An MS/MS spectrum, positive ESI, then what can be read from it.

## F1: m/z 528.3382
strong (>30%): 103.0391 [C4H7O3+] 139.1119 [C9H15O+] 171.1382 [C10H19O2+]
medium (5-30%): 81.0702 [C6H9+] 87.0442 [C4H7O2+] 89.0599 [C4H9O2+] 93.0701 [C7H9+] 95.0856 [C7H11+] 97.0650 [C6H9O+] 97.1014 [C7H13+] 111.1170 [C8H15+] 121.1012 [C9H13+] 131.0705 [C6H11O3+] 133.0861 [C6H13O3+] 183.1382 [C11H19O2+] 341.1811 [C14H29O9+ (loss of C10H21NO2)]
weak (<5%): 79.0547 83.0494 [C5H7O+] 119.0858 147.0653 [C6H11O4+] 177.1127 235.1176
Which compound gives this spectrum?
Likely formula C24H46O11 ([M+NH4]+, ion C24H50NO11+). Likely class: Carboxylic acids and derivatives. Estimated probability 1.00. Observed at 8.5 min.

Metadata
Source given for the study: Ocean Environmental Samples
Instrument: Q Exactive
This injection: method: Q Exactive
Study: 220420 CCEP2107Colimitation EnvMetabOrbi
